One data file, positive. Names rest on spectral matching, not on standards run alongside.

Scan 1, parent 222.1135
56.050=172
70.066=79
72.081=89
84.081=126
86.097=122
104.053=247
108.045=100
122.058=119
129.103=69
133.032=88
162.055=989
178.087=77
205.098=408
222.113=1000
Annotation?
The ion is C12H16NO3+. Estimated probability 0.93. Eluted at 0.5 min.
Peaks:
  56.050 = C3H6N+
  70.066 = C4H8N+
  72.081 = C4H10N+
  84.081 = C5H10N+
  86.097 = C5H12N+
  108.045 = C6H6NO+
  162.055 = C9H8NO2+ loss of C3H8O
  178.087 = C10H12NO2+ loss of C2H4O
  222.113 = C12H16NO3+ (precursor)

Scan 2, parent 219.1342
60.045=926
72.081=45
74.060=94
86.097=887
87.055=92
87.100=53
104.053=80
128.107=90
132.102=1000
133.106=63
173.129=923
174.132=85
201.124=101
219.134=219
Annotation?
Neutral formula C9H18N2O4 ([M+H]+); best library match Serylleucine, SMILES CC(C)CC(NC(=O)C(N)CO)C(=O)O. The spectrum does not separate it from Ser-Ile (CCC(C)C(NC(=O)C(N)CO)C(=O)O). Eluted at 0.5 min.
Peaks:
  60.045 = C2H6NO+
  72.081 = C4H10N+
  74.060 = C3H8NO+
  86.097 = C5H12N+
  87.055 = C3H7N2O+
  128.107 = C7H14NO+ loss of C2H5NO3
  132.102 = C6H14NO2+ loss of C3H5NO2
  173.129 = C8H17N2O2+ loss of CH2O2
  201.124 = C9H17N2O3+ loss of H2O
  219.134 = C9H19N2O4+ (precursor)

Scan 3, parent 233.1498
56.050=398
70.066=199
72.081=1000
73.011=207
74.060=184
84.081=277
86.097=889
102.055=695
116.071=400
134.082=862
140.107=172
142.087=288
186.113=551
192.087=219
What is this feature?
The ion is C10H21N2O4+. Class: Carboxylic acids and derivatives. Estimated probability 1.00. Eluted at 0.5 min.
Peaks:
  56.050 = C3H6N+
  70.066 = C4H8N+
  72.081 = C4H10N+
  74.060 = C3H8NO+
  84.081 = C5H10N+
  86.097 = C5H12N+
  102.055 = C4H8NO2+
  116.071 = C5H10NO2+
  134.082 = C5H12NO3+ loss of C5H9NO
  140.107 = C8H14NO+ loss of C2H7NO3
  142.087 = C7H12NO2+ loss of C3H9NO2
  186.113 = C9H16NO3+ loss of CH5NO

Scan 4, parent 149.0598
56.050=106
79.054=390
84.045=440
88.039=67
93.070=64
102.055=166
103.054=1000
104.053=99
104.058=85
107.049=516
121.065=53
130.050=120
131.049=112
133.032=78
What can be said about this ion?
The ion is C9H9O2+. Possibly formed in the source. Estimated probability 1.00. Eluted at 0.5 min.
Peaks:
  79.054 = C6H7+ loss of C3H2O2
  93.070 = C7H9+ loss of C2O2
  103.054 = C8H7+ loss of CH2O2
  107.049 = C7H7O+ loss of C2H2O
  121.065 = C8H9O+ loss of CO
  131.049 = C9H7O+ loss of H2O

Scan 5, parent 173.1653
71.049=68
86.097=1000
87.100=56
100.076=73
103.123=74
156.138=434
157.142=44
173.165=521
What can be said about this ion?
Likely formula C9H20N2O ([M+H]+, ion C9H21N2O+). Estimated probability 0.99. Eluted at 0.5 min.
Peaks:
  71.049 = C4H7O+
  86.097 = C5H12N+ loss of C4H9NO
  100.076 = C5H10NO+ loss of C4H11N
  103.123 = C5H15N2+ loss of C4H6O
  156.138 = C9H18NO+ loss of NH3
  173.165 = C9H21N2O+ (precursor)
Structure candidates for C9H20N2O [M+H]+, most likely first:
  0.11 N-(5-aminopentyl)butanamide, CCCC(=O)NCCCCCN (in silico)
  0.05 N-(5-aminopentyl)-2-methylpropanamide, CC(C)C(=O)NCCCCCN
  0.84 something else

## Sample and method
Organism: Homo sapiens
Mass spectrometer: Q Exactive
Preparation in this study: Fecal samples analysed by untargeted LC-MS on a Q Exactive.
Clinical group: inflammatory bowel disease
Material: feces
Study: IBD Stool Samples Metabolomics
